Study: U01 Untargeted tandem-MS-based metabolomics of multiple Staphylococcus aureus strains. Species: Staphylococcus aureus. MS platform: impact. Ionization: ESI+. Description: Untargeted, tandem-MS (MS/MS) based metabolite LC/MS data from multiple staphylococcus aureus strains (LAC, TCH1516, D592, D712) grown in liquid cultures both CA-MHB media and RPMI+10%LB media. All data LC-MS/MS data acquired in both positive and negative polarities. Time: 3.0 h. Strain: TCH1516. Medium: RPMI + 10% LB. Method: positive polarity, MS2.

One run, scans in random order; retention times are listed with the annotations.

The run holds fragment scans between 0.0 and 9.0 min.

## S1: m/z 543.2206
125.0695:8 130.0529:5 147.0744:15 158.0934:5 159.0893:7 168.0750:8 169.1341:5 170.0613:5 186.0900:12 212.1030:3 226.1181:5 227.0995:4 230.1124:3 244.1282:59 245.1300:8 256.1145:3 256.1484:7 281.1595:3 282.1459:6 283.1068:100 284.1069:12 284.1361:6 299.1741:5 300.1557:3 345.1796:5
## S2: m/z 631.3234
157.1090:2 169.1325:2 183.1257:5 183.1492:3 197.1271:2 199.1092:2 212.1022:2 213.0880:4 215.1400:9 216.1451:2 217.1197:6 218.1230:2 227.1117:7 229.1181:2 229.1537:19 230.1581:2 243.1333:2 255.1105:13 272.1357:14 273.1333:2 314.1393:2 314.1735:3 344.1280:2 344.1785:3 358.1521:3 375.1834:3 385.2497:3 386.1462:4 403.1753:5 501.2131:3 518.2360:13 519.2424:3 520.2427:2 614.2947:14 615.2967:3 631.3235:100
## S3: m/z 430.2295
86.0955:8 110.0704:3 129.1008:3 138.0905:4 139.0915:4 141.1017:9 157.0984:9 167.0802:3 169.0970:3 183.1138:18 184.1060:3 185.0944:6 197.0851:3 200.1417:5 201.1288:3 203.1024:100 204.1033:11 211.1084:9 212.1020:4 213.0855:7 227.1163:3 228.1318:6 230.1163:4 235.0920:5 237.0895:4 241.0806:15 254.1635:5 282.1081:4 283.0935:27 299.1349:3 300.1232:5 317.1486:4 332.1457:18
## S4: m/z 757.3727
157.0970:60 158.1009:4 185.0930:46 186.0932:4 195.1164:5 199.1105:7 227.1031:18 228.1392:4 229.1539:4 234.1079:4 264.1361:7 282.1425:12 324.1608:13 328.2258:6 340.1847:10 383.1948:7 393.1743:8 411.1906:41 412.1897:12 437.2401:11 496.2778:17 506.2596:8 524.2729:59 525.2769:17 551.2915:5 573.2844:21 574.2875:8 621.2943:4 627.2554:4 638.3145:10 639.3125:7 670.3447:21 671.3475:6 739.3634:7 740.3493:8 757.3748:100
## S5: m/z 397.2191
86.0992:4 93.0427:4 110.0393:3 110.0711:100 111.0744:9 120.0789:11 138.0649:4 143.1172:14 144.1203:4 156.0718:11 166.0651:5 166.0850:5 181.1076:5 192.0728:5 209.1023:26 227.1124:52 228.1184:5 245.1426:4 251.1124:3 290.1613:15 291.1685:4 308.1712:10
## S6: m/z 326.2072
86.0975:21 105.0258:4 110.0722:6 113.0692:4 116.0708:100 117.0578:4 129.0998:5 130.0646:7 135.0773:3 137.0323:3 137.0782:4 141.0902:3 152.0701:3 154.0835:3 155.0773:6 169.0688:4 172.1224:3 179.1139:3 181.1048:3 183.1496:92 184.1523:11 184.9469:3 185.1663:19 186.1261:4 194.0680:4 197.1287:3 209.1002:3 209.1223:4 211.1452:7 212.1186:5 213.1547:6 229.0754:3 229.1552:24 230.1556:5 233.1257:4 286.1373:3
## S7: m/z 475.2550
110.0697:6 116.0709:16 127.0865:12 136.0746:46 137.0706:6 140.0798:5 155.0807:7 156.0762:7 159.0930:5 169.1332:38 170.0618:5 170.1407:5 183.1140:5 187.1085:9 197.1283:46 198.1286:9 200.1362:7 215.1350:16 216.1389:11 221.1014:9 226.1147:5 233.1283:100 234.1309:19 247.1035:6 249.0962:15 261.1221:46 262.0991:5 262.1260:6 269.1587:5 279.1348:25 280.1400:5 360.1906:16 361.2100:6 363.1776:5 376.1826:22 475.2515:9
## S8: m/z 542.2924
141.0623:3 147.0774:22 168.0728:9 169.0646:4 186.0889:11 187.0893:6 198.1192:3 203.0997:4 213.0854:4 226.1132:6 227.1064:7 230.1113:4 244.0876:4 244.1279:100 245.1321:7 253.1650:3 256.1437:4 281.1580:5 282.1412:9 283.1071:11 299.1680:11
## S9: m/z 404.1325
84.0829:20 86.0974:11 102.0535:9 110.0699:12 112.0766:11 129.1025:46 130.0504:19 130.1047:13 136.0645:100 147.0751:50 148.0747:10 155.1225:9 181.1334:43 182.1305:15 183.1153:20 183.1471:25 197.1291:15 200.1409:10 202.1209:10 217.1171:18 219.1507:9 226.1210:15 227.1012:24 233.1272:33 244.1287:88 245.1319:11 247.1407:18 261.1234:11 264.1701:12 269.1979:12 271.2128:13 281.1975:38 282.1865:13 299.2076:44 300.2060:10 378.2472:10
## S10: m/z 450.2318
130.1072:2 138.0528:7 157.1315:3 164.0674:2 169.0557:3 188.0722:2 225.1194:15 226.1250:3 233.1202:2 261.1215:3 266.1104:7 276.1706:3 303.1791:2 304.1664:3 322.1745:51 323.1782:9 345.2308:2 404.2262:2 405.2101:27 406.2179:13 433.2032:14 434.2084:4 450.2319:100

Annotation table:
S1 (543.2206): Ion formula C28H32N4NaO6+; adduct and structure open. (p = 0.93). Retention time: 2.0 min.
S2 (631.3234): Likely formula C26H46N8O8S ([M+H]+, ion C26H47N8O8S+). Retention time: 3.0 min.
Structure candidates for C26H46N8O8S [M+H]+, most likely first: CCC(C)C(NC(=O)C1CCCN1C(=O)C(CCSC)NC(=O)C(CC(=O)O)NC(=O)C(N)CCCNC(=N)N)C(=O)O (in silico) (0.11) | not listed (0.89)
S3 (430.2295): Likely formula C18H31N5O7 ([M+H]+, ion C18H32N5O7+). Likely class: Polypeptides. (p = 0.97). Retention time: 0.5 min.
S4 (757.3727): Likely formula C32H52N8O13 ([M+H]+, ion C32H53N8O13+). Likely class: Polypeptides. Retention time: 2.8 min.
S5 (397.2191): Likely formula C17H28N6O5 ([M+H]+, ion C17H29N6O5+). Retention time: 0.5 min.
Structure candidates for C17H28N6O5 [M+H]+, most likely first: CC(C)CC(NC(=O)CN)C(=O)NC(Cc1cnc[nH]1)C(=O)NC(C)C(=O)O (in silico) (0.12) | CCC(C)C(NC(=O)CN)C(=O)NC(Cc1cnc[nH]1)C(=O)NC(C)C(=O)O (in silico) (0.10) | not listed (0.78)
S6 (326.2072): Likely formula C16H27N3O4 ([M+H]+, ion C16H28N3O4+). Retention time: 2.4 min.
Structure candidates for C16H27N3O4 [M+H]+, most likely first: Pro-Ile-Pro, CCC(C)C(NC(=O)C1CCCN1)C(=O)N1CCCC1C(=O)O (0.21) | Pro-Leu-Pro, CC(C)CC(NC(=O)C1CCCN1)C(=O)N1CCCC1C(=O)O (0.11) | Ile-Pro-Pro, CCC(C)C(N)C(=O)N1CCCC1C(=O)N1CCCC1C(=O)O (0.07) | not listed (0.61)
S7 (475.2550): Likely formula C24H34N4O6 ([M+H]+, ion C24H35N4O6+). Likely class: Polypeptides. (p = 0.96). Retention time: 3.2 min.
Structure candidates for C24H34N4O6 [M+H]+, most likely first: CC(C)C(N)C(=O)N1CCCC1C(=O)NC(Cc1ccc(O)cc1)C(=O)N1CCCC1C(=O)O (in silico) (0.19) | not listed (0.81)
S8 (542.2924): Likely formula C23H39N7O8 ([M+H]+, ion C23H40N7O8+). Likely class: Polypeptides. Retention time: 2.0 min.
Structure candidates for C23H39N7O8 [M+H]+, most likely first: CC(C)CC(NC(=O)CNC(=O)C(N)CCC(N)=O)C(=O)N1CCCC1C(=O)NC(CCC(N)=O)C(=O)O (in silico) (0.10) | CCC(C)C(NC(=O)CNC(=O)C(N)CCC(N)=O)C(=O)N1CCCC1C(=O)NC(CCC(N)=O)C(=O)O (in silico) (0.03) | not listed (0.87)
S9 (404.1325): Likely formula C14H22N5O7P ([M+H]+, ion C14H23N5O7P+). Retention time: 2.6 min.
S10 (450.2318): Likely formula C19H33N5O6 ([M+Na]+, ion C19H33N5NaO6+). Likely class: Polypeptides. (p = 0.95). Retention time: 1.1 min.
Structure candidates for C19H33N5O6 [M+Na]+, most likely first: CC(C)CC(NC(=O)C(C)N)C(=O)N1CCCC1C(=O)NC(CCC(N)=O)C(=O)O (in silico) (0.14) | CCC(C)C(NC(=O)C(C)N)C(=O)N1CCCC1C(=O)NC(CCC(N)=O)C(=O)O (in silico) (0.05) | not listed (0.81)
